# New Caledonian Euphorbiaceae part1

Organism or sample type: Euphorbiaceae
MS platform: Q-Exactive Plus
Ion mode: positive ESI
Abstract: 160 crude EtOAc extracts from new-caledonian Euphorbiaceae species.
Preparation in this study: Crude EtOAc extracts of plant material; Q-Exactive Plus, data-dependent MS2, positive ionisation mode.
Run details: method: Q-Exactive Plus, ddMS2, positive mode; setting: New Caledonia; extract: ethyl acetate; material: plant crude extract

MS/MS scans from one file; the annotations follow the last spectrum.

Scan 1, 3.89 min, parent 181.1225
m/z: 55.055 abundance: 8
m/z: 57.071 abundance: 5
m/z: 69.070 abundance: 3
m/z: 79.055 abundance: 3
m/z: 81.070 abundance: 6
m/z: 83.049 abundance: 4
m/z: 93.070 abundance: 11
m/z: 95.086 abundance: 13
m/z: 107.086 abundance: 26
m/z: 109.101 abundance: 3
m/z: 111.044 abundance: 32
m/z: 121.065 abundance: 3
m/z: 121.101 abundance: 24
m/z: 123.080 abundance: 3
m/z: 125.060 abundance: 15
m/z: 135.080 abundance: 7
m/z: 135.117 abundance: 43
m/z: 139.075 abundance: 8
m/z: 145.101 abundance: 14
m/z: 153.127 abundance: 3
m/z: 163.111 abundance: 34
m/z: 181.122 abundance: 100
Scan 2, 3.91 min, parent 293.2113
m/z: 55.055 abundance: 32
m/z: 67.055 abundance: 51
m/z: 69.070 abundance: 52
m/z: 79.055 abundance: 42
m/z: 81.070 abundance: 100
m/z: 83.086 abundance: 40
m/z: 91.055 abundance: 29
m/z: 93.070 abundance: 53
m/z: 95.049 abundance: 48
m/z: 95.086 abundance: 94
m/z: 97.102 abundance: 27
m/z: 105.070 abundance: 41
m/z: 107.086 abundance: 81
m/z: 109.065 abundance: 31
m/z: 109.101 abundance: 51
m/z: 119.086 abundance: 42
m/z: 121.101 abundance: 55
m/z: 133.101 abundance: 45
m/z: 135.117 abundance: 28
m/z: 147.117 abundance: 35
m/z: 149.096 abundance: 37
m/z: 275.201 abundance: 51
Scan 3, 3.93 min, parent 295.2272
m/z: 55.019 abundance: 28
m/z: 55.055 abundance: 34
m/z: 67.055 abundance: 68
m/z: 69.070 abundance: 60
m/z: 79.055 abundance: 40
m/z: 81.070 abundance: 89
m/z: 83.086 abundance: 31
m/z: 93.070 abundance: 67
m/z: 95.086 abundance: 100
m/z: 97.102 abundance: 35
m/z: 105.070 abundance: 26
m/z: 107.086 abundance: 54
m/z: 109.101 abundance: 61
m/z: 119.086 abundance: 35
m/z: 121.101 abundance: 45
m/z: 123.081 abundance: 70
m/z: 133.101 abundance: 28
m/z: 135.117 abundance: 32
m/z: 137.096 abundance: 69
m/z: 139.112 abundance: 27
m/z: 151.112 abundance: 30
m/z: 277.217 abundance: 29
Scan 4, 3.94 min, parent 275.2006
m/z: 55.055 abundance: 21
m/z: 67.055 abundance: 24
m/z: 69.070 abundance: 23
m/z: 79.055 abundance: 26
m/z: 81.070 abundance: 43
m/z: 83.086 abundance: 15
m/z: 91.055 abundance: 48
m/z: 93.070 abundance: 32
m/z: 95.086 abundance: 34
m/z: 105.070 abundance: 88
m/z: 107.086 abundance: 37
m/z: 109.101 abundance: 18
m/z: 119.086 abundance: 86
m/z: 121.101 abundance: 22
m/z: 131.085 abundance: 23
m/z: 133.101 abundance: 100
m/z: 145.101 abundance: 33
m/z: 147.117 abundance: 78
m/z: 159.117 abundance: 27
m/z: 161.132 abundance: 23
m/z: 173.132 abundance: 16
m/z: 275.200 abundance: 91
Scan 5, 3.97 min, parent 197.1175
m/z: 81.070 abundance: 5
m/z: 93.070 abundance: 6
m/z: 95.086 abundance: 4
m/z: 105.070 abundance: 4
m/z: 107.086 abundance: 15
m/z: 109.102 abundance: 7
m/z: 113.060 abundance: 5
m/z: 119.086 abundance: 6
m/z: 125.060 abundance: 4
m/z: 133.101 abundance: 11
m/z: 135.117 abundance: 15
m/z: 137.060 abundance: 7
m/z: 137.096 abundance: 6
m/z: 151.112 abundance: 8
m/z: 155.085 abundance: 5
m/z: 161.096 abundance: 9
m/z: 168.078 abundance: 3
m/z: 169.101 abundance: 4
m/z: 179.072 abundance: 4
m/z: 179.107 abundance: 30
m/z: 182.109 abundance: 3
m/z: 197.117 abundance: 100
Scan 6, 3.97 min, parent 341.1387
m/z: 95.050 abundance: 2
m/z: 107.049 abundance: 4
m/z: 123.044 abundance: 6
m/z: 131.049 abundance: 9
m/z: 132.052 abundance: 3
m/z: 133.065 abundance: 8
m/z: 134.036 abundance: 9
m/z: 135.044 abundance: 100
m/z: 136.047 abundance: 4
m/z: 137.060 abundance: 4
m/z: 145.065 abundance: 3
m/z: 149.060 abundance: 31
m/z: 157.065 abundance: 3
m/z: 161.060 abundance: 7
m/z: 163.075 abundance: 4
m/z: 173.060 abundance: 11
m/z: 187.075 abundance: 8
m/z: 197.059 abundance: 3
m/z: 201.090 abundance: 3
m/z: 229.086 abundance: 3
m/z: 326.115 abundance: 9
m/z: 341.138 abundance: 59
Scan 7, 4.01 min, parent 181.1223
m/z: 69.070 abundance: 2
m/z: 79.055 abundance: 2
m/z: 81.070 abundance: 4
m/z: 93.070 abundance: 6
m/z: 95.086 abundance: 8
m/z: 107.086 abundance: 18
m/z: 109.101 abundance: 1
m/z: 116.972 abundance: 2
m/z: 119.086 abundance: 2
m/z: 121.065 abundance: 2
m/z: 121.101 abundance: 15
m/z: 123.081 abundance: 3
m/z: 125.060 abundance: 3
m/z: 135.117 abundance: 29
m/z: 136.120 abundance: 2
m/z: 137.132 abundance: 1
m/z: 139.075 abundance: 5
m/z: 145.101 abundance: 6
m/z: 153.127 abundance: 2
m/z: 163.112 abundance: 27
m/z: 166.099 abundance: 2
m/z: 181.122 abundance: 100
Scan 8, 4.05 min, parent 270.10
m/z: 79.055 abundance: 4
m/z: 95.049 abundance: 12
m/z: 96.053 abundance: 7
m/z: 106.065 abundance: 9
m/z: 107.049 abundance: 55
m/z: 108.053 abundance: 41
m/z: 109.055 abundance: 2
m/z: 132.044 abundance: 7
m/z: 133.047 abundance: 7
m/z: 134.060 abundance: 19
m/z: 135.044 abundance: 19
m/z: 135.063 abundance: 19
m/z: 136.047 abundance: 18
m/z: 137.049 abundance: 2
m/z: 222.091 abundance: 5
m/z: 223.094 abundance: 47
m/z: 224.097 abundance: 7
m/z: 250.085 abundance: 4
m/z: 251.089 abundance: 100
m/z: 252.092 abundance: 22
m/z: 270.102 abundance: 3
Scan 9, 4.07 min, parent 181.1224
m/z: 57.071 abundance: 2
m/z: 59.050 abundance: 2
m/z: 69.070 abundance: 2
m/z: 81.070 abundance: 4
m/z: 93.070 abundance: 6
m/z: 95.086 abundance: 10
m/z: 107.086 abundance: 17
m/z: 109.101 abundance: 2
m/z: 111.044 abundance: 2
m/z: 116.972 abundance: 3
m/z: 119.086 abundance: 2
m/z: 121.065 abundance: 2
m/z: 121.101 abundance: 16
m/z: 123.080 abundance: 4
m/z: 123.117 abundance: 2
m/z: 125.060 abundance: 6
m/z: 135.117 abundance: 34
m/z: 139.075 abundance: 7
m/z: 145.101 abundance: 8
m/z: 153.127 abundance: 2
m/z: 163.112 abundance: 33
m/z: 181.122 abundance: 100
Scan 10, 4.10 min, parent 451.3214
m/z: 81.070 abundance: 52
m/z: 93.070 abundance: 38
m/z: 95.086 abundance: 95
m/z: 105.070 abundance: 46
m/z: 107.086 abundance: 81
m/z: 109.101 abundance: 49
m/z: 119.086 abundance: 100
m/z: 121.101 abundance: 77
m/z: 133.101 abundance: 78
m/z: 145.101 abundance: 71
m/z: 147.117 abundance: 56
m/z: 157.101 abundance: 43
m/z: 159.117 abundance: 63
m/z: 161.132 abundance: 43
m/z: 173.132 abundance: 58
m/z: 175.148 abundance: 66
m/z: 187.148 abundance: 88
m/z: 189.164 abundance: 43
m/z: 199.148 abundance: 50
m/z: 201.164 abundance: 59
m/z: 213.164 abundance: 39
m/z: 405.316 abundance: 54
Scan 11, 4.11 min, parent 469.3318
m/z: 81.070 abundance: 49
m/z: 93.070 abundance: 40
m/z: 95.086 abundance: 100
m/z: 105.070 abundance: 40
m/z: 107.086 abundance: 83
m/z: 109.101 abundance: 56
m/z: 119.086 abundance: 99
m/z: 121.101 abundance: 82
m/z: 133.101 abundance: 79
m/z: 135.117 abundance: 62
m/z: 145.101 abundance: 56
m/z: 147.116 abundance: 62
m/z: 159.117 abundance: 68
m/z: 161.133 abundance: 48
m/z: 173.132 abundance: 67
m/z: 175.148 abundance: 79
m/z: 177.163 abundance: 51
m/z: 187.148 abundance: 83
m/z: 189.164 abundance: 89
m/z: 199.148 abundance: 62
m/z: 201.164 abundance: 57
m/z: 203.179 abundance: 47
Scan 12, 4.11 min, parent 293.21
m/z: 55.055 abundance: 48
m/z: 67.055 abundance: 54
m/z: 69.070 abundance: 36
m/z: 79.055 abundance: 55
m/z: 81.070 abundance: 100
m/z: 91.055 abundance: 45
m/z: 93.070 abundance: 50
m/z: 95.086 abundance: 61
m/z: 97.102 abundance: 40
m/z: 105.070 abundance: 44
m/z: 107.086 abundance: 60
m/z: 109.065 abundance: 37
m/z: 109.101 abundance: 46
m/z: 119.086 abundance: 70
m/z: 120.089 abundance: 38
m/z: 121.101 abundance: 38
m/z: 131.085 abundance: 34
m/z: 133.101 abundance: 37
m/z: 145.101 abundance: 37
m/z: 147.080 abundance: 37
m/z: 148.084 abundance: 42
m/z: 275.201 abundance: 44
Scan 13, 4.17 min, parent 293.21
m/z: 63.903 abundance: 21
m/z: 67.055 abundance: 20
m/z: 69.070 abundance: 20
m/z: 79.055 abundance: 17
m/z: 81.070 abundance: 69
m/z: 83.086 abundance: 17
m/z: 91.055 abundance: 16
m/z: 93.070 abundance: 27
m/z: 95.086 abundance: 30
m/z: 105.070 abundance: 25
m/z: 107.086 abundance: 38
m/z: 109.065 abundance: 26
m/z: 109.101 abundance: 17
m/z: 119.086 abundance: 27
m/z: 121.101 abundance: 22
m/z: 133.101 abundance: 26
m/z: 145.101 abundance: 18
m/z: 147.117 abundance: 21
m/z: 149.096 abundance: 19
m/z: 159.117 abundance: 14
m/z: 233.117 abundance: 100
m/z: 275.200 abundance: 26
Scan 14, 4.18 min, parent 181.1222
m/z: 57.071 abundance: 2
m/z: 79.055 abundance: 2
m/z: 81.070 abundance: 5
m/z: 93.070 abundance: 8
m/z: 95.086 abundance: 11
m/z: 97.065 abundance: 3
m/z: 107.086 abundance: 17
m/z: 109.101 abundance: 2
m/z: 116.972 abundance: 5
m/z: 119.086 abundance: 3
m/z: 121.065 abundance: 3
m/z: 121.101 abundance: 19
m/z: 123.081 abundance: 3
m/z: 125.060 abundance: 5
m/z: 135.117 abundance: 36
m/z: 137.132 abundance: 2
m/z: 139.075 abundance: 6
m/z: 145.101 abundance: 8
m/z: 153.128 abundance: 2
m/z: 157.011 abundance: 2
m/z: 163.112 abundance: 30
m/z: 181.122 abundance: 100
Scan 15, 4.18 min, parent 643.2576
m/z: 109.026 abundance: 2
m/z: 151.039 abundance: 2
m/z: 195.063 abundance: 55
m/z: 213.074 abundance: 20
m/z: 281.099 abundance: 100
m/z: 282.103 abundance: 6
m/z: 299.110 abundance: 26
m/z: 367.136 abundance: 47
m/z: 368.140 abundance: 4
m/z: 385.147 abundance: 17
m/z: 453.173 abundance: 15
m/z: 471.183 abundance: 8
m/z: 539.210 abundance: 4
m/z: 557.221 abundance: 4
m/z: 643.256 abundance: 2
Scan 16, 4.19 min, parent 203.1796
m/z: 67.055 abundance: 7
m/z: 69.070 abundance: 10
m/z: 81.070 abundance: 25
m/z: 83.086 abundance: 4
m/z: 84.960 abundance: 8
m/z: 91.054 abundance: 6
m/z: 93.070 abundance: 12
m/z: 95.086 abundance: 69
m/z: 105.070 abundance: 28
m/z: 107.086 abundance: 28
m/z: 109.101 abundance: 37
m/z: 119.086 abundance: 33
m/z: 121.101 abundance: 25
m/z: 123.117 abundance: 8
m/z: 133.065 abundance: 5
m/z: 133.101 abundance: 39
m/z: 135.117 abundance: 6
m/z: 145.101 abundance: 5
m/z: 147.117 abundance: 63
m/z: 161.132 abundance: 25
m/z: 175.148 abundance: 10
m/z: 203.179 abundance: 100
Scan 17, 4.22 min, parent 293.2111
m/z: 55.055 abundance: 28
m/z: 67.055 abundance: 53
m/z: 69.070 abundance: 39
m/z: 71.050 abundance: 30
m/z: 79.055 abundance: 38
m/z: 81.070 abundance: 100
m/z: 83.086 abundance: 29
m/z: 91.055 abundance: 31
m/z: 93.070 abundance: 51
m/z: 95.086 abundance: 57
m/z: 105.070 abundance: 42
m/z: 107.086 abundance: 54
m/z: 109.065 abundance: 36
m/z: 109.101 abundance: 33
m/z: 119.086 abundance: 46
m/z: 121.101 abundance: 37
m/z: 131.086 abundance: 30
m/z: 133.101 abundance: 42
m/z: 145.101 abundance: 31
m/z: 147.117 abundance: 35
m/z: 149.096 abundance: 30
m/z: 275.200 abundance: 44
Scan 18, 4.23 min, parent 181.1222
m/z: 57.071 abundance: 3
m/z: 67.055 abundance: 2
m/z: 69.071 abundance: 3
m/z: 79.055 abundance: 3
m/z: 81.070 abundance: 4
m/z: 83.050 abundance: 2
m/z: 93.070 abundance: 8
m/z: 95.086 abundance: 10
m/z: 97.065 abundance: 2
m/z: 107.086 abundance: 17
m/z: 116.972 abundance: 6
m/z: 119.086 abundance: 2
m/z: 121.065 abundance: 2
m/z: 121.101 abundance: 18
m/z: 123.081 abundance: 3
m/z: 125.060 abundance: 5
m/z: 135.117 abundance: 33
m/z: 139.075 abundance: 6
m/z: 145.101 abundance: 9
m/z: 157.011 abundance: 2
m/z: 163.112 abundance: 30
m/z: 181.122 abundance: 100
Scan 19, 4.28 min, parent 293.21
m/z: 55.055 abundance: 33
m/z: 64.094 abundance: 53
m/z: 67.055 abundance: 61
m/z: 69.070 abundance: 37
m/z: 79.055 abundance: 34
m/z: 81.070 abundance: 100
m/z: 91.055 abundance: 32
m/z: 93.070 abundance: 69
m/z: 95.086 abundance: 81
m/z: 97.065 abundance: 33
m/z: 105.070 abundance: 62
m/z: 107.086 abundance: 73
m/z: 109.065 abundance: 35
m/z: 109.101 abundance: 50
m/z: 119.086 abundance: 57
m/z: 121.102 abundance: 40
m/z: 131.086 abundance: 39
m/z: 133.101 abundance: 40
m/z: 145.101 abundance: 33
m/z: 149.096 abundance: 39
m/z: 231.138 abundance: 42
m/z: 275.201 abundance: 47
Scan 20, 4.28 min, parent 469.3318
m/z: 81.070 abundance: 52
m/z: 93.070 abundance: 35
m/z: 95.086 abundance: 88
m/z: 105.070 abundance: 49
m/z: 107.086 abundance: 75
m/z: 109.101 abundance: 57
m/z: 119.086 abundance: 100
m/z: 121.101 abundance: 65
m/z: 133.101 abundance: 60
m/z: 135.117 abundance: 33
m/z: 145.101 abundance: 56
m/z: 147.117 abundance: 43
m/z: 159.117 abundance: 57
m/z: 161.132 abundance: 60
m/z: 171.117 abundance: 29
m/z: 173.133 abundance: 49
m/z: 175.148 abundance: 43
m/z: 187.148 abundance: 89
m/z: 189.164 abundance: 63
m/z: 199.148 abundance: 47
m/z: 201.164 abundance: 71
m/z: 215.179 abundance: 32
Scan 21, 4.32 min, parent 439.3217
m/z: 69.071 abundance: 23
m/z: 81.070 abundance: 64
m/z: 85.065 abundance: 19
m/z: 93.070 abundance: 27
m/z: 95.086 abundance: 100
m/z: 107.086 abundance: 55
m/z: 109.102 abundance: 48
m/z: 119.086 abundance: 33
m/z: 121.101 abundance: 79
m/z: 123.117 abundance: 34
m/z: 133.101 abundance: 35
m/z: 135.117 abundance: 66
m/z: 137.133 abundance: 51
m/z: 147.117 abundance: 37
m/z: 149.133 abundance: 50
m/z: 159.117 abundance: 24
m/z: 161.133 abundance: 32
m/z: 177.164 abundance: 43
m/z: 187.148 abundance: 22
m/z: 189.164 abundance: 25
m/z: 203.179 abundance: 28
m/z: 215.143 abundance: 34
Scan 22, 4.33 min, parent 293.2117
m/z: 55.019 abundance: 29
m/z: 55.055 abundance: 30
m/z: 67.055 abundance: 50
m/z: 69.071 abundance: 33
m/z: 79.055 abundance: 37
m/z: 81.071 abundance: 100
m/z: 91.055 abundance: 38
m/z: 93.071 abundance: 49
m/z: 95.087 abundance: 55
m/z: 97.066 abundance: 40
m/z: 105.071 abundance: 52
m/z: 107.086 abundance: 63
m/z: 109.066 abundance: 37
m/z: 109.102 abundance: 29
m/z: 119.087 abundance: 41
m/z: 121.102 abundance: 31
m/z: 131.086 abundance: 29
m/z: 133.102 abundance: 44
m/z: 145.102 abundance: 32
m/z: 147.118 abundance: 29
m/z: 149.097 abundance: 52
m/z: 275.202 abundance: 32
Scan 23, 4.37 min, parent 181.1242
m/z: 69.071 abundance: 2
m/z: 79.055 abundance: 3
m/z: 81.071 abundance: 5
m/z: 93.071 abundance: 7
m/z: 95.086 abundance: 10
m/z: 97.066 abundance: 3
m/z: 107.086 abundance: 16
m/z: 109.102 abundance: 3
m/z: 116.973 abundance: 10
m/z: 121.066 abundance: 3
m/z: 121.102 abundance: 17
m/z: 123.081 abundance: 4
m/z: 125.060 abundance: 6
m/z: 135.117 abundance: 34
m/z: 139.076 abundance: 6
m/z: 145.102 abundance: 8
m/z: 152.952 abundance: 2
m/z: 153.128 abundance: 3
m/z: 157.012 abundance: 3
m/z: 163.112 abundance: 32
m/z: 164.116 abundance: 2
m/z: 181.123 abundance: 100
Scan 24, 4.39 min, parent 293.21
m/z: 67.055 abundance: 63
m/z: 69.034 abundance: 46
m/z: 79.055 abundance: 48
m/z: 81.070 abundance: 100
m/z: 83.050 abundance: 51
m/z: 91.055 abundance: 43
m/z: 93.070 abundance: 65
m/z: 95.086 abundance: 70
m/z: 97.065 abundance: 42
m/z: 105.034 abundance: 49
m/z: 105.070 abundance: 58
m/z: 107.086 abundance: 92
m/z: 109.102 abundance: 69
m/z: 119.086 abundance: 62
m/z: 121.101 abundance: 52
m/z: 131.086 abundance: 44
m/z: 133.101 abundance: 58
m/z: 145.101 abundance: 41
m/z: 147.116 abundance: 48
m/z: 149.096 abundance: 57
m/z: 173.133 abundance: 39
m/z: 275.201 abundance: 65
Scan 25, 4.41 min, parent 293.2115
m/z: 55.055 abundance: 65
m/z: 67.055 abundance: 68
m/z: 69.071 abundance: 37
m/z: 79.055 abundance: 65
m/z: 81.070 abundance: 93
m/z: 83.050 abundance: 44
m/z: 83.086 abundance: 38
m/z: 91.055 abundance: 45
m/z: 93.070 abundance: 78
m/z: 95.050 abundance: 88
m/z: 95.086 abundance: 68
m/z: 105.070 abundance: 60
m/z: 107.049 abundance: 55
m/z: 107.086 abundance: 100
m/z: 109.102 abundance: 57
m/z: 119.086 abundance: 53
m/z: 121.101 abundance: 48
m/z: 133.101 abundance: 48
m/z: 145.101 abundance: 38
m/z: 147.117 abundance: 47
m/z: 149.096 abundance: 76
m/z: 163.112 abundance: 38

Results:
1 (181.1225): [M+H]+ of Dihydroactinidiolide (C11H16O2); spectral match. CC1(C)CCCC2(C)OC(=O)C=C12.
Assigned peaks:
55.055 C4H7+ (C7H10O2 lost)
57.071 C4H9+ (C7H8O2 lost)
69.070 C5H9+ (C6H8O2 lost)
79.055 C6H7+ (C5H10O2 lost)
81.070 C6H9+ (C5H8O2 lost)
93.070 C7H9+ (C4H8O2 lost)
95.086 C7H11+ (C4H6O2 lost)
107.086 C8H11+ (C3H6O2 lost)
109.101 C8H13+ (C3H4O2 lost)
111.044 C6H7O2+ (C5H10 lost)
121.065 C8H9O+ (C3H8O lost)
123.080 C8H11O+ (C3H6O lost)
125.060 C7H9O2+ (C4H8 lost)
139.075 C8H11O2+ (C3H6 lost)
153.127 C10H17O+ (CO lost)
163.111 C11H15O+ (H2O lost)
181.122 C11H17O2+ (precursor)
2 (293.2113): FA 18:3;O2, C18H30O4, [M+H-H2O]+ (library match). The places of the oxygens and of any double bond are not determined.
Assigned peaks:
55.055 C4H7+
67.055 C5H7+
69.070 C5H9+
79.055 C6H7+
81.070 C6H9+
83.086 C6H11+
91.055 C7H7+
93.070 C7H9+
95.049 C6H7O+ (C12H22O2 lost)
95.086 C7H11+ (C11H18O3 lost)
97.102 C7H13+ (C11H16O3 lost)
105.070 C8H9+ (C10H20O3 lost)
107.086 C8H11+ (C10H18O3 lost)
109.065 C7H9O+ (C11H20O2 lost)
109.101 C8H13+ (C10H16O3 lost)
119.086 C9H11+ (C9H18O3 lost)
149.096 C10H13O+ (C8H16O2 lost)
275.201 C18H27O2+ (H2O lost)
3 (295.2272): [M+H]+ of FA 18:3;O, C18H30O3; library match, given at the level the spectrum supports.
Assigned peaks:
55.055 C4H7+
67.055 C5H7+
69.070 C5H9+
79.055 C6H7+
81.070 C6H9+
83.086 C6H11+
93.070 C7H9+
95.086 C7H11+
97.102 C7H13+ (C11H18O3 lost)
105.070 C8H9+ (C10H22O3 lost)
107.086 C8H11+ (C10H20O3 lost)
109.101 C8H13+ (C10H18O3 lost)
119.086 C9H11+ (C9H20O3 lost)
123.081 C8H11O+ (C10H20O2 lost)
137.096 C9H13O+ (C9H18O2 lost)
151.112 C10H15O+ (C8H16O2 lost)
277.217 C18H29O2+ (H2O lost)
4 (275.2006): Not annotated.
5 (197.1175): Level 3: C11H16O3 | [M+H]+ | Loliolide or isomer | CC1(C)CC(O)CC2(C)OC(=O)C=C12.
Assigned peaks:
81.070 C6H9+ (C5H8O3 lost)
93.070 C7H9+ (C4H8O3 lost)
95.086 C7H11+ (C4H6O3 lost)
105.070 C8H9+ (C3H8O3 lost)
107.086 C8H11+ (C3H6O3 lost)
109.102 C8H13+ (C3H4O3 lost)
113.060 C6H9O2+ (C5H8O lost)
119.086 C9H11+ (C2H6O3 lost)
137.060 C8H9O2+ (C3H8O lost)
137.096 C9H13O+ (C2H4O2 lost)
151.112 C10H15O+ (CH2O2 lost)
161.096 C11H13O+ (2 H2O lost)
179.107 C11H15O2+ (H2O lost)
197.117 C11H17O3+ (precursor)
6 (341.1387): Not annotated.
7 (181.1223): C11H16O2, seen as [M+H]+. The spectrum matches Dihydroactinidiolide, CC1(C)CCCC2(C)OC(=O)C=C12 (MSI level 2).
Assigned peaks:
69.070 C5H9+ (C6H8O2 lost)
79.055 C6H7+ (C5H10O2 lost)
81.070 C6H9+ (C5H8O2 lost)
93.070 C7H9+ (C4H8O2 lost)
95.086 C7H11+ (C4H6O2 lost)
107.086 C8H11+ (C3H6O2 lost)
109.101 C8H13+ (C3H4O2 lost)
119.086 C9H11+ (C2H6O2 lost)
121.065 C8H9O+ (C3H8O lost)
123.081 C8H11O+ (C3H6O lost)
125.060 C7H9O2+ (C4H8 lost)
137.132 C10H17+ (CO2 lost)
139.075 C8H11O2+ (C3H6 lost)
153.127 C10H17O+ (CO lost)
163.112 C11H15O+ (H2O lost)
181.122 C11H17O2+ (precursor)
8 (270.1000): Unknown.
9 (181.1224): Dihydroactinidiolide, C11H16O2, [M+H]+, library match (level 2). SMILES CC1(C)CCCC2(C)OC(=O)C=C12.
Assigned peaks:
57.071 C4H9+ (C7H8O2 lost)
59.050 C3H7O+ (C8H10O lost)
69.070 C5H9+ (C6H8O2 lost)
81.070 C6H9+ (C5H8O2 lost)
93.070 C7H9+ (C4H8O2 lost)
95.086 C7H11+ (C4H6O2 lost)
107.086 C8H11+ (C3H6O2 lost)
109.101 C8H13+ (C3H4O2 lost)
111.044 C6H7O2+ (C5H10 lost)
119.086 C9H11+ (C2H6O2 lost)
121.065 C8H9O+ (C3H8O lost)
123.080 C8H11O+ (C3H6O lost)
125.060 C7H9O2+ (C4H8 lost)
139.075 C8H11O2+ (C3H6 lost)
153.127 C10H17O+ (CO lost)
163.112 C11H15O+ (H2O lost)
181.122 C11H17O2+ (precursor)
10 (451.3214): [M+H]+ of C30H42O3. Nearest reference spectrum Dysolenticin B, CC(C)=CC1C=C(C2CCC3(C)C4=CCC5C(C)(C)C(=O)CCC5(C)C4CCC23C)C(=O)O1; the fit is partial, so an isomer is as likely.
Assigned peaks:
107.086 C8H11+
119.086 C9H11+
157.101 C12H13+
161.132 C12H17+
173.132 C13H17+
175.148 C13H19+
187.148 C14H19+
189.164 C14H21+
199.148 C15H19+
201.164 C15H21+
213.164 C16H21+
405.316 C29H41O+ (CH2O2 lost)
11 (469.3318): Level 3: C30H44O4 | [M+H]+ | C1(C)(C)C(=O)CCC2(C)C1CCC1(C)C2C(=O)CC2=C3CC(C)(C(=O)O)CCC3(C)CCC21C or isomer.
Assigned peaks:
81.070 C6H9+
93.070 C7H9+
95.086 C7H11+
105.070 C8H9+
107.086 C8H11+
109.101 C8H13+
119.086 C9H11+
161.133 C12H17+
173.132 C13H17+
175.148 C13H19+
177.163 C13H21+
187.148 C14H19+
189.164 C14H21+
199.148 C15H19+
12 (293.2100): [M+H-H2O]+ of FA 18:3;O2, C18H30O4; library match, given at the level the spectrum supports. The places of the oxygens and of any double bond are not determined.
Assigned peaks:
55.055 C4H7+
67.055 C5H7+
69.070 C5H9+
79.055 C6H7+
81.070 C6H9+
91.055 C7H7+
93.070 C7H9+
95.086 C7H11+ (C11H18O3 lost)
97.102 C7H13+ (C11H16O3 lost)
105.070 C8H9+ (C10H20O3 lost)
107.086 C8H11+ (C10H18O3 lost)
109.065 C7H9O+ (C11H20O2 lost)
109.101 C8H13+ (C10H16O3 lost)
119.086 C9H11+ (C9H18O3 lost)
131.085 C10H11+ (C8H18O3 lost)
275.201 C18H27O2+ (H2O lost)
13 (293.2100): Level 4: C18H29O3+.
Assigned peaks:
67.055 C5H7+
69.070 C5H9+
79.055 C6H7+
81.070 C6H9+
83.086 C6H11+
91.055 C7H7+
93.070 C7H9+
95.086 C7H11+ (C11H18O3 lost)
105.070 C8H9+ (C10H20O3 lost)
107.086 C8H11+ (C10H18O3 lost)
109.065 C7H9O+ (C11H20O2 lost)
109.101 C8H13+ (C10H16O3 lost)
119.086 C9H11+ (C9H18O3 lost)
149.096 C10H13O+ (C8H16O2 lost)
275.200 C18H27O2+ (H2O lost)
14 (181.1222): C11H16O2, seen as [M+H]+. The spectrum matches Dihydroactinidiolide, CC1(C)CCCC2(C)OC(=O)C=C12 (MSI level 2).
Assigned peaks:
57.071 C4H9+ (C7H8O2 lost)
79.055 C6H7+ (C5H10O2 lost)
81.070 C6H9+ (C5H8O2 lost)
93.070 C7H9+ (C4H8O2 lost)
95.086 C7H11+ (C4H6O2 lost)
97.065 C6H9O+ (C5H8O lost)
107.086 C8H11+ (C3H6O2 lost)
109.101 C8H13+ (C3H4O2 lost)
119.086 C9H11+ (C2H6O2 lost)
121.065 C8H9O+ (C3H8O lost)
123.081 C8H11O+ (C3H6O lost)
125.060 C7H9O2+ (C4H8 lost)
137.132 C10H17+ (CO2 lost)
139.075 C8H11O2+ (C3H6 lost)
153.128 C10H17O+ (CO lost)
163.112 C11H15O+ (H2O lost)
181.122 C11H17O2+ (precursor)
15 (643.2576): No confident match or formula.
16 (203.1796): Unknown.
17 (293.2111): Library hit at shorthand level: FA 18:3;O2 | C18H30O4 | [M+H-H2O]+.
Assigned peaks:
55.055 C4H7+
67.055 C5H7+
69.070 C5H9+
71.050 C4H7O+
79.055 C6H7+
81.070 C6H9+
83.086 C6H11+
91.055 C7H7+
93.070 C7H9+
95.086 C7H11+ (C11H18O3 lost)
105.070 C8H9+ (C10H20O3 lost)
107.086 C8H11+ (C10H18O3 lost)
109.065 C7H9O+ (C11H20O2 lost)
109.101 C8H13+ (C10H16O3 lost)
119.086 C9H11+ (C9H18O3 lost)
131.086 C10H11+ (C8H18O3 lost)
149.096 C10H13O+ (C8H16O2 lost)
275.200 C18H27O2+ (H2O lost)
18 (181.1222): [M+H]+ of Dihydroactinidiolide (C11H16O2); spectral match. CC1(C)CCCC2(C)OC(=O)C=C12.
Assigned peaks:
57.071 C4H9+ (C7H8O2 lost)
67.055 C5H7+ (C6H10O2 lost)
69.071 C5H9+ (C6H8O2 lost)
79.055 C6H7+ (C5H10O2 lost)
81.070 C6H9+ (C5H8O2 lost)
93.070 C7H9+ (C4H8O2 lost)
95.086 C7H11+ (C4H6O2 lost)
97.065 C6H9O+ (C5H8O lost)
107.086 C8H11+ (C3H6O2 lost)
119.086 C9H11+ (C2H6O2 lost)
121.065 C8H9O+ (C3H8O lost)
123.081 C8H11O+ (C3H6O lost)
125.060 C7H9O2+ (C4H8 lost)
139.075 C8H11O2+ (C3H6 lost)
163.112 C11H15O+ (H2O lost)
181.122 C11H17O2+ (precursor)
19 (293.2100): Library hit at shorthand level: FA 18:3;O2 | C18H30O4 | [M+H-H2O]+. The places of the oxygens and of any double bond are not determined.
Assigned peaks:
55.055 C4H7+
67.055 C5H7+
69.070 C5H9+
79.055 C6H7+
81.070 C6H9+
91.055 C7H7+
93.070 C7H9+
95.086 C7H11+ (C11H18O3 lost)
97.065 C6H9O+ (C12H20O2 lost)
105.070 C8H9+ (C10H20O3 lost)
107.086 C8H11+ (C10H18O3 lost)
109.065 C7H9O+ (C11H20O2 lost)
109.101 C8H13+ (C10H16O3 lost)
119.086 C9H11+ (C9H18O3 lost)
131.086 C10H11+ (C8H18O3 lost)
149.096 C10H13O+ (C8H16O2 lost)
275.201 C18H27O2+ (H2O lost)
20 (469.3318): C30H44O4, [M+H]+: CC1(C(=O)O)CCC2(C)CCC3(C)C(=C2C1)CC(=O)C1C2(C)CCC(=O)C(C)(C)C2CCC13C or an isomer (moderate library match).
Assigned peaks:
81.070 C6H9+
93.070 C7H9+
95.086 C7H11+
105.070 C8H9+
107.086 C8H11+
109.101 C8H13+
119.086 C9H11+
161.132 C12H17+
171.117 C13H15+
173.133 C13H17+
175.148 C13H19+
187.148 C14H19+
189.164 C14H21+
199.148 C15H19+
21 (439.3217): Unknown.
22 (293.2117): Lipid FA 18:3;O2 (C18H30O4, [M+H-H2O]+), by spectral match. The places of the oxygens and of any double bond are not determined.
Assigned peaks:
55.019 C3H3O+
55.055 C4H7+
67.055 C5H7+
69.071 C5H9+
79.055 C6H7+
81.071 C6H9+
91.055 C7H7+
93.071 C7H9+
95.087 C7H11+ (C11H18O3 lost)
97.066 C6H9O+ (C12H20O2 lost)
105.071 C8H9+ (C10H20O3 lost)
107.086 C8H11+ (C10H18O3 lost)
109.066 C7H9O+ (C11H20O2 lost)
109.102 C8H13+ (C10H16O3 lost)
119.087 C9H11+ (C9H18O3 lost)
131.086 C10H11+ (C8H18O3 lost)
149.097 C10H13O+ (C8H16O2 lost)
275.202 C18H27O2+ (H2O lost)
23 (181.1242): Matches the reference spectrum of Dihydroactinidiolide. Formula C11H16O2, ion [M+H]+, structure CC1(C)CCCC2(C)OC(=O)C=C12. Stereochemistry is not determined.
Assigned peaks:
69.071 C5H9+ (C6H8O2 lost)
79.055 C6H7+ (C5H10O2 lost)
81.071 C6H9+ (C5H8O2 lost)
93.071 C7H9+ (C4H8O2 lost)
95.086 C7H11+ (C4H6O2 lost)
97.066 C6H9O+ (C5H8O lost)
107.086 C8H11+ (C3H6O2 lost)
109.102 C8H13+ (C3H4O2 lost)
121.066 C8H9O+ (C3H8O lost)
123.081 C8H11O+ (C3H6O lost)
125.060 C7H9O2+ (C4H8 lost)
139.076 C8H11O2+ (C3H6 lost)
153.128 C10H17O+ (CO lost)
163.112 C11H15O+ (H2O lost)
181.123 C11H17O2+ (precursor)
24 (293.2100): C18H30O4, seen as [M+H-H2O]+: FA 18:3;O2.
Assigned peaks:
67.055 C5H7+
69.034 C4H5O+
79.055 C6H7+
81.070 C6H9+
83.050 C5H7O+
91.055 C7H7+
93.070 C7H9+
95.086 C7H11+ (C11H18O3 lost)
97.065 C6H9O+ (C12H20O2 lost)
105.070 C8H9+ (C10H20O3 lost)
107.086 C8H11+ (C10H18O3 lost)
109.102 C8H13+ (C10H16O3 lost)
119.086 C9H11+ (C9H18O3 lost)
131.086 C10H11+ (C8H18O3 lost)
149.096 C10H13O+ (C8H16O2 lost)
275.201 C18H27O2+ (H2O lost)
25 (293.2115): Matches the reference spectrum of FA 18:3;O2: C18H30O4, ion [M+H-H2O]+.
Assigned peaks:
55.055 C4H7+
67.055 C5H7+
69.071 C5H9+
79.055 C6H7+
81.070 C6H9+
83.050 C5H7O+
83.086 C6H11+
91.055 C7H7+
93.070 C7H9+
95.050 C6H7O+ (C12H22O2 lost)
95.086 C7H11+ (C11H18O3 lost)
105.070 C8H9+ (C10H20O3 lost)
107.049 C7H7O+ (C11H22O2 lost)
107.086 C8H11+ (C10H18O3 lost)
109.102 C8H13+ (C10H16O3 lost)
119.086 C9H11+ (C9H18O3 lost)
149.096 C10H13O+ (C8H16O2 lost)
163.112 C11H15O+ (C7H14O2 lost)
